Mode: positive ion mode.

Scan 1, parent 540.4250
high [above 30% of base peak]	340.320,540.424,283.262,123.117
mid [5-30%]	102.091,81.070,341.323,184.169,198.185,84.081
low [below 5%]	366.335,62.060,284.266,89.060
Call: C31H58NO6+; most likely C31H57NO6 as [M+H]+. No structure assigned. Likely class: Fatty Acyls. Observed at 460 s.
Peaks:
81.070 C6H9+
84.081 C5H10N+
102.091 C5H12NO+
123.117 C9H15+
184.169 C11H22NO+
198.185 C12H24NO+
283.262 C18H35O2+
340.320 C21H42NO2+
366.335 C23H44NO2+
540.424 C31H58NO6+ (precursor)
Possible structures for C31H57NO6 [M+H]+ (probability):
CCCCCCCCCCCCCCCC(=O)OCCN1C(C)(C)CC(OC(=O)CCC(=O)O)CC1(C)C (in silico), p=0.23
something else, p=0.77

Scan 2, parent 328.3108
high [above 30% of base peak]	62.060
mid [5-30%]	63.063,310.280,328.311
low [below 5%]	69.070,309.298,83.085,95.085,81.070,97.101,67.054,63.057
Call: No confident match or formula. Observed at 461 s.

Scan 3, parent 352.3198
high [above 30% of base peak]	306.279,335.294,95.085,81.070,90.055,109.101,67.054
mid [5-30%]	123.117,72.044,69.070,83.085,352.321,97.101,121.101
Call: Ion formula C22H42NO2+; adduct and structure open. Observed at 464 s.
Peaks:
67.054 C5H7+
69.070 C5H9+
72.044 C3H6NO+
81.070 C6H9+
83.085 C6H11+
90.055 C3H8NO2+
95.085 C7H11+
97.101 C7H13+
109.101 C8H13+
123.117 C9H15+
306.279 C20H36NO+ (loss of C2H6O)
335.294 C22H39O2+ (loss of NH3)
352.321 C22H42NO2+ (precursor)

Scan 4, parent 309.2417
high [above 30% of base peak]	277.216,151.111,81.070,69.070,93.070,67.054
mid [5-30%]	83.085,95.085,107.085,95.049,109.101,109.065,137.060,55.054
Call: Ion formula C19H33O3+; adduct and structure open. Likely class: Fatty Acyls. Observed at 464 s.
Peaks:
55.054 C4H7+
67.054 C5H7+
69.070 C5H9+
81.070 C6H9+
83.085 C6H11+
93.070 C7H9+
95.049 C6H7O+
95.085 C7H11+
107.085 C8H11+
109.065 C7H9O+
109.101 C8H13+
137.060 C8H9O2+
151.111 C10H15O+
277.216 C18H29O2+ (loss of CH4O)

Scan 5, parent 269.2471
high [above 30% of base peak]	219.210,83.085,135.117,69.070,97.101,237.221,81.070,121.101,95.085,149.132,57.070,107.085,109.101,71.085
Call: Ion formula C17H33O2+; adduct and structure open. Likely class: Fatty Acyls. Observed at 464 s.
Peaks:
57.070 C4H9+
69.070 C5H9+
71.085 C5H11+
81.070 C6H9+
83.085 C6H11+
95.085 C7H11+
97.101 C7H13+
107.085 C8H11+
109.101 C8H13+
135.117 C10H15+
219.210 C16H27+ (loss of CH6O2)
237.221 C16H29O+ (loss of CH4O)
Possible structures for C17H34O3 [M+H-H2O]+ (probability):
methyl 7-hydroxyhexadecanoate, CCCCCCCCCC(O)CCCCCC(=O)OC, p=0.07
methyl 10-hydroxyhexadecanoate, CCCCCCC(O)CCCCCCCCC(=O)OC, p=0.07
methyl 8-hydroxyhexadecanoate, CCCCCCCCC(O)CCCCCCC(=O)OC, p=0.06
methyl 6-hydroxyhexadecanoate, CCCCCCCCCCC(O)CCCCC(=O)OC, p=0.05
methyl 9-hydroxyhexadecanoate, CCCCCCCC(O)CCCCCCCC(=O)OC, p=0.03
something else, p=0.72

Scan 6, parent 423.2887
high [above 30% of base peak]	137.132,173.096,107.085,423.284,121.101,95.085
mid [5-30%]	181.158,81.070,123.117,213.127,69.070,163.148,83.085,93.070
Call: Ion formula probably C28H39O3+. Observed at 465 s.
Peaks:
69.070 C5H9+
81.070 C6H9+
83.085 C6H11+
93.070 C7H9+
95.085 C7H11+
107.085 C8H11+
123.117 C9H15+
137.132 C10H17+
163.148 C12H19+
173.096 C12H13O+
181.158 C12H21O+
213.127 C15H17O+

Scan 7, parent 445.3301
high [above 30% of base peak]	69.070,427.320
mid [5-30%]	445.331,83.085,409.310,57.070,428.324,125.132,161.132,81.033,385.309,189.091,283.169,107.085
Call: Ion formula C28H45O4+; adduct and structure open. Observed at 465 s.
Peaks:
57.070 C4H9+
69.070 C5H9+
81.033 C5H5O+
83.085 C6H11+
107.085 C8H11+
125.132 C9H17+
161.132 C12H17+
189.091 C12H13O2+
385.309 C26H41O2+ (loss of C2H4O2)
409.310 C28H41O2+ (loss of 2 H2O)
427.320 C28H43O3+ (loss of H2O)
445.331 C28H45O4+ (precursor)

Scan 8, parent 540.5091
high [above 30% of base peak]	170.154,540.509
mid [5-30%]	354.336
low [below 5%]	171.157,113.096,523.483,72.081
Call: Ion formula probably C32H66N3O3+. Observed at 466 s.
Peaks:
113.096 C7H13O+
170.154 C10H20NO+
354.336 C22H44NO2+
540.509 C32H66N3O3+ (precursor)

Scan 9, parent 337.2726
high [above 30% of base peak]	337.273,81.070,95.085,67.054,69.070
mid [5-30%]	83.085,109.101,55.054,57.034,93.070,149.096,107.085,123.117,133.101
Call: Ion formula C21H37O3+; adduct and structure open. Observed at 467 s.
Peaks:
55.054 C4H7+
57.034 C3H5O+
67.054 C5H7+
69.070 C5H9+
81.070 C6H9+
83.085 C6H11+
93.070 C7H9+
95.085 C7H11+
107.085 C8H11+
109.101 C8H13+
123.117 C9H15+
133.101 C10H13+
149.096 C10H13O+
337.273 C21H37O3+ (precursor)

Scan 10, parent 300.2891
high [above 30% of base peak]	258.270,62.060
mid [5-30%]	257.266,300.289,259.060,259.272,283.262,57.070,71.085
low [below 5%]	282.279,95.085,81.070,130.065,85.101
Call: Lipid: NAE 16:0 (C18H37NO2, [M+H]+). Observed at 467 s.
Peaks:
57.070 C4H9+
62.060 C2H8NO+
71.085 C5H11+
95.085 C7H11+
282.279 C18H36NO+ (loss of H2O)
283.262 C18H35O2+ (loss of NH3)
300.289 C18H38NO2+ (precursor)

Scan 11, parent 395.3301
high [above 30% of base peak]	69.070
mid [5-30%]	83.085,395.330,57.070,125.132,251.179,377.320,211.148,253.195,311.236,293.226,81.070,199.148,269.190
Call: Ion formula C28H43O+; adduct and structure open. Observed at 468 s.
Peaks:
57.070 C4H9+
69.070 C5H9+
81.070 C6H9+
83.085 C6H11+
125.132 C9H17+
199.148 C15H19+
211.148 C16H19+
251.179 C19H23+
253.195 C19H25+
269.190 C19H25O+
293.226 C22H29+
311.236 C22H31O+ (loss of C6H12)
377.320 C28H41+ (loss of H2O)
395.330 C28H43O+ (precursor)

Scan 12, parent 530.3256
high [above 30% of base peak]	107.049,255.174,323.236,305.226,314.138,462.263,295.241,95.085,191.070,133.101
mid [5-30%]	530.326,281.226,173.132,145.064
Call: Ion formula C34H44NO4+; adduct and structure open. Observed at 468 s.
Peaks:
95.085 C7H11+
107.049 C7H7O+
133.101 C10H13+
145.064 C10H9O+
173.132 C13H17+
191.070 C11H11O3+
255.174 C18H23O+
281.226 C21H29+
295.241 C22H31+
305.226 C23H29+
314.138 C18H20NO4+
323.236 C23H31O+
462.263 C29H36NO4+ (loss of C5H8)
530.326 C34H44NO4+ (precursor)

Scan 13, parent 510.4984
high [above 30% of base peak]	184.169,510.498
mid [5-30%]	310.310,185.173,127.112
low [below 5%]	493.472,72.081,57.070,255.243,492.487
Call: C31H64N3O2+; most likely C31H63N3O2 as [M+H]+. No structure assigned. Likely class: Fatty Acyls. Observed at 468 s.
Peaks:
127.112 C8H15O+
184.169 C11H22NO+
310.310 C20H40NO+
510.498 C31H64N3O2+ (precursor)
Possible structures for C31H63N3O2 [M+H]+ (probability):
CCCCCCCCCCCCCCCC(=O)NCCCCNCCCNC(=O)CCCCCCC (in silico), p=0.20
something else, p=0.80

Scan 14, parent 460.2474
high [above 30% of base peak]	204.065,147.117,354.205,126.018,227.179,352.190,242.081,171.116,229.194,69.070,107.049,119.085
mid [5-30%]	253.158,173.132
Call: Ion formula C29H34NO4+; adduct and structure open. Observed at 469 s.
Peaks:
69.070 C5H9+
107.049 C7H7O+
119.085 C9H11+
126.018 C5H4NO3+
147.117 C11H15+
171.116 C13H15+
173.132 C13H17+
204.065 C11H10NO3+
227.179 C17H23+
229.194 C17H25+
242.081 C14H12NO3+
253.158 C18H21O+
352.190 C22H26NO3+
354.205 C22H28NO3+

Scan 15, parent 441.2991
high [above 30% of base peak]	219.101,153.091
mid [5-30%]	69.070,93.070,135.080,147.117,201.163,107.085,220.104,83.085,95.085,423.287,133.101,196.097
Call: Ion formula probably C28H41O4+. Observed at 470 s.
Peaks:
69.070 C5H9+
83.085 C6H11+
93.070 C7H9+
95.085 C7H11+
107.085 C8H11+
133.101 C10H13+
135.080 C9H11O+
147.117 C11H15+
153.091 C9H13O2+
201.163 C15H21+
219.101 C13H15O3+

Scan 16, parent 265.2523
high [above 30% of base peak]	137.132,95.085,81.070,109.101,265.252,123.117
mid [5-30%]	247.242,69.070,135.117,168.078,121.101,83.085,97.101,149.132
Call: Ion formula C18H33O+; adduct and structure open. Observed at 475 s.
Peaks:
69.070 C5H9+
81.070 C6H9+
83.085 C6H11+
95.085 C7H11+
97.101 C7H13+
109.101 C8H13+
123.117 C9H15+
135.117 C10H15+
137.132 C10H17+
149.132 C11H17+
247.242 C18H31+ (loss of H2O)
265.252 C18H33O+ (precursor)

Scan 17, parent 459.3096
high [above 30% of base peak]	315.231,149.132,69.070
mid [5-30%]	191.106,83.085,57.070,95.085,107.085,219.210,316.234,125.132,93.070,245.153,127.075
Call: Ion formula C28H43O5+; adduct and structure open. Observed at 476 s.
Peaks:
57.070 C4H9+
69.070 C5H9+
83.085 C6H11+
93.070 C7H9+
95.085 C7H11+
107.085 C8H11+
125.132 C9H17+
127.075 C7H11O2+
149.132 C11H17+
191.106 C12H15O2+
219.210 C16H27+
245.153 C16H21O2+
315.231 C21H31O2+

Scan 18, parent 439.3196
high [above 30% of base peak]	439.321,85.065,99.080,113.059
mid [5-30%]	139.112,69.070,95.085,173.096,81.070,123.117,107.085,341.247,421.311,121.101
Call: Ion formula C29H43O3+; adduct and structure open. Observed at 477 s.
Peaks:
69.070 C5H9+
81.070 C6H9+
85.065 C5H9O+
95.085 C7H11+
99.080 C6H11O+
107.085 C8H11+
113.059 C6H9O2+
123.117 C9H15+
139.112 C9H15O+
173.096 C12H13O+
341.247 C23H33O2+ (loss of C6H10O)
439.321 C29H43O3+ (precursor)

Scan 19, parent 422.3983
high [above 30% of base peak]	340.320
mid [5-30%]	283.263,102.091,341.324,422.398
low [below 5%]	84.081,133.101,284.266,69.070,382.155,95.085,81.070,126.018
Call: Ion formula C27H52NO2+; adduct and structure open. Observed at 477 s.
Peaks:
84.081 C5H10N+
102.091 C5H12NO+
283.263 C18H35O2+
340.320 C21H42NO2+ (loss of C6H10)
422.398 C27H52NO2+ (precursor)

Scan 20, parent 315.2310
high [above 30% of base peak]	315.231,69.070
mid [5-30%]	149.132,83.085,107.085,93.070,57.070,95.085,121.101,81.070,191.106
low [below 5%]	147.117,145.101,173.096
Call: Ion formula C21H31O2+; adduct and structure open. Observed at 478 s.
Peaks:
57.070 C4H9+
69.070 C5H9+
81.070 C6H9+
83.085 C6H11+
93.070 C7H9+
95.085 C7H11+
107.085 C8H11+
145.101 C11H13+
147.117 C11H15+
149.132 C11H17+
173.096 C12H13O+
191.106 C12H15O2+
315.231 C21H31O2+ (precursor)

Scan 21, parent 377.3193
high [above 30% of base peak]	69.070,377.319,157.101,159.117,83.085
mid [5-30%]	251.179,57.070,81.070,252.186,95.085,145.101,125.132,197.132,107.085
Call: Ion formula C28H41+; adduct and structure open. Likely class: Steroids and steroid derivatives. Observed at 478 s.
Peaks:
57.070 C4H9+
69.070 C5H9+
81.070 C6H9+
83.085 C6H11+
95.085 C7H11+
107.085 C8H11+
125.132 C9H17+
145.101 C11H13+
157.101 C12H13+
159.117 C12H15+
197.132 C15H17+
251.179 C19H23+
377.319 C28H41+ (precursor)

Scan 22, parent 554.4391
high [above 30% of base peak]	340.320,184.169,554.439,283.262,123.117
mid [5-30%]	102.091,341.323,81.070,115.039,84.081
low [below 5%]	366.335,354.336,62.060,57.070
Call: Ion formula C32H60NO6+; adduct and structure open. Observed at 479 s.
Peaks:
81.070 C6H9+
84.081 C5H10N+
102.091 C5H12NO+
115.039 C5H7O3+
123.117 C9H15+
184.169 C11H22NO+
283.262 C18H35O2+
340.320 C21H42NO2+
366.335 C23H44NO2+
554.439 C32H60NO6+ (precursor)

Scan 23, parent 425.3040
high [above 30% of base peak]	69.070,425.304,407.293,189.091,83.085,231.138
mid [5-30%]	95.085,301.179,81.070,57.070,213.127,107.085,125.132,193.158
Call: Ion formula C28H41O3+; adduct and structure open. Observed at 479 s.
Peaks:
57.070 C4H9+
69.070 C5H9+
81.070 C6H9+
83.085 C6H11+
95.085 C7H11+
107.085 C8H11+
125.132 C9H17+
189.091 C12H13O2+
193.158 C13H21O+
213.127 C15H17O+
231.138 C15H19O2+
301.179 C19H25O3+
407.293 C28H39O2+ (loss of H2O)
425.304 C28H41O3+ (precursor)

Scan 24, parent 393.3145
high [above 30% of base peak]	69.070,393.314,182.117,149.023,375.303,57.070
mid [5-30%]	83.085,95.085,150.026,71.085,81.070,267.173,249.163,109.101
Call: Ion formula C28H41O+; adduct and structure open. Likely class: Steroids and steroid derivatives. Observed at 480 s.
Peaks:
57.070 C4H9+
69.070 C5H9+
71.085 C5H11+
81.070 C6H9+
83.085 C6H11+
95.085 C7H11+
109.101 C8H13+
249.163 C19H21+
267.173 C19H23O+
375.303 C28H39+ (loss of H2O)
393.314 C28H41O+ (precursor)

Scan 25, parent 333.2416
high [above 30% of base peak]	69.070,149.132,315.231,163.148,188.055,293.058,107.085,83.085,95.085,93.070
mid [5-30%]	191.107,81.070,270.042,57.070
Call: Ion formula C21H33O3+; adduct and structure open. Observed at 481 s.
Peaks:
57.070 C4H9+
69.070 C5H9+
81.070 C6H9+
83.085 C6H11+
93.070 C7H9+
95.085 C7H11+
107.085 C8H11+
149.132 C11H17+
163.148 C12H19+
191.107 C12H15O2+
315.231 C21H31O2+ (loss of H2O)

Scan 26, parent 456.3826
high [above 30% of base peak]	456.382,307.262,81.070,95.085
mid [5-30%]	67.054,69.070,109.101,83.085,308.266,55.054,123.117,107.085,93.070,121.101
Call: Ion formula probably C30H50NO2+. Observed at 481 s.
Peaks:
55.054 C4H7+
67.054 C5H7+
69.070 C5H9+
81.070 C6H9+
83.085 C6H11+
93.070 C7H9+
95.085 C7H11+
107.085 C8H11+
109.101 C8H13+
123.117 C9H15+
307.262 C20H35O2+
456.382 C30H50NO2+ (precursor)

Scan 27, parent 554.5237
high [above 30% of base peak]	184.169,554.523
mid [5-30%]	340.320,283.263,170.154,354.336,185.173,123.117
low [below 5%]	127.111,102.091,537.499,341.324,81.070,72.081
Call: Ion formula probably C33H68N3O3+. This ion alone may not settle the call. Observed at 483 s.
Peaks:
102.091 C5H12NO+
123.117 C9H15+
127.111 C8H15O+
170.154 C10H20NO+
184.169 C11H22NO+
283.263 C18H35O2+
340.320 C21H42NO2+
354.336 C22H44NO2+
554.523 C33H68N3O3+ (precursor)

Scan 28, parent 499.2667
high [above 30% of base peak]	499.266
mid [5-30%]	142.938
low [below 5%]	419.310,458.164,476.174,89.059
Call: Unknown. Observed at 484 s.

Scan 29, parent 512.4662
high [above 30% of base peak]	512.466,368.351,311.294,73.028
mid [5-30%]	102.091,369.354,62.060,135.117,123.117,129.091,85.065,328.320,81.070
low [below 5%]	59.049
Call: Ion formula C31H62NO4+; adduct and structure open. Likely class: Fatty Acyls. Observed at 484 s.
Peaks:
59.049 C3H7O+
62.060 C2H8NO+
73.028 C3H5O2+
81.070 C6H9+
85.065 C5H9O+
102.091 C5H12NO+
123.117 C9H15+
129.091 C7H13O2+
135.117 C10H15+
311.294 C20H39O2+
328.320 C20H42NO2+
368.351 C23H46NO2+
512.466 C31H62NO4+ (precursor)

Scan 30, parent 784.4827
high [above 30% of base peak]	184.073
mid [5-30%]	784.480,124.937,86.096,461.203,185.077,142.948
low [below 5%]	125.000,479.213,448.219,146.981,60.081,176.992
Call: Unassigned. Observed at 485 s.

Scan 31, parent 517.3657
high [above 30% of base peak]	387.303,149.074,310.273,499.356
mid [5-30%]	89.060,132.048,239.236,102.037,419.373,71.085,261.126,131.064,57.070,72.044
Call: C27H53N2O5S+; most likely C27H52N2O5S as [M+H]+. No structure assigned. Likely class: Fatty Acyls. Observed at 487 s.
Peaks:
57.070 C4H9+
71.085 C5H11+
72.044 C3H6NO+
102.037 C4H8NS+
131.064 C5H11N2S+
132.048 C5H10NOS+
149.074 C5H13N2OS+
239.236 C16H31O+
310.273 C19H36NO2+
387.303 C21H43N2O2S+
419.373 C24H51O5+ (loss of C3H2N2S)
499.356 C27H51N2O4S+ (loss of H2O)
Possible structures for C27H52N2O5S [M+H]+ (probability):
CCCCCCCCCCCCCCCC(=O)SCCNC(=O)CCNC(=O)C(O)C(C)(C)CO (in silico), p=0.14
CC(C)CCCCCCCCCCCCC(=O)SCCNC(=O)CCNC(=O)C(O)C(C)(C)CO (in silico), p=0.03
something else, p=0.83

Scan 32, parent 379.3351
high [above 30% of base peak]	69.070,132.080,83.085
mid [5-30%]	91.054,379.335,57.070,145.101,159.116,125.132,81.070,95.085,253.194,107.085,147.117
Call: Ion formula C28H43+; adduct and structure open. Likely class: Steroids and steroid derivatives. Observed at 488 s.
Peaks:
57.070 C4H9+
69.070 C5H9+
81.070 C6H9+
83.085 C6H11+
91.054 C7H7+
95.085 C7H11+
107.085 C8H11+
125.132 C9H17+
145.101 C11H13+
147.117 C11H15+
159.116 C12H15+
253.194 C19H25+
379.335 C28H43+ (precursor)
Possible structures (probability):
Ergosterol, CC(C)C(C)C=CC(C)C1CCC2C3=CC=C4CC(O)CCC4(C)C3CCC21C as [M+H-H2O]+, p=0.26
CC(C)C(C)C=CC(C)C1CCC2C3C(O)C=C4CC(O)CCC4(C)C3CCC12C as [M+H-2H2O]+, p=0.08
CC1=C(C=CC2=CCCC3(C)C2CCC3C(C)C=CC(C)C(C)C)CC(O)CC1 as [M+H-H2O]+, p=0.04
ergosta-7,22-diene-3beta,6beta-diol, CC(C)C(C)C=CC(C)C1CCC2C3=CC(O)C4CC(O)CCC4(C)C3CCC21C as [M+H-2H2O]+, p=0.03
something else, p=0.59

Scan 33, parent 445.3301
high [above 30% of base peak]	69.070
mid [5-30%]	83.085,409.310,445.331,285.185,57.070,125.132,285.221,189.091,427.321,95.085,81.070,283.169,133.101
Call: Ion formula C28H45O4+; adduct and structure open. Observed at 490 s.
Peaks:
57.070 C4H9+
69.070 C5H9+
81.070 C6H9+
83.085 C6H11+
95.085 C7H11+
125.132 C9H17+
133.101 C10H13+
189.091 C12H13O2+
285.185 C19H25O2+
285.221 C20H29O+
409.310 C28H41O2+ (loss of 2 H2O)
427.321 C28H43O3+ (loss of H2O)
445.331 C28H45O4+ (precursor)

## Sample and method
Organism or sample type: Alternaria
Acquired on: Q Exactive
Sample metadata: method: C18 reverse phase, positive ESI, Q Exactive; time: 3 weeks; extract: ethyl acetate; material: fungal culture extract
Data set: Chemical and Genetic Fungal Diversity
Repository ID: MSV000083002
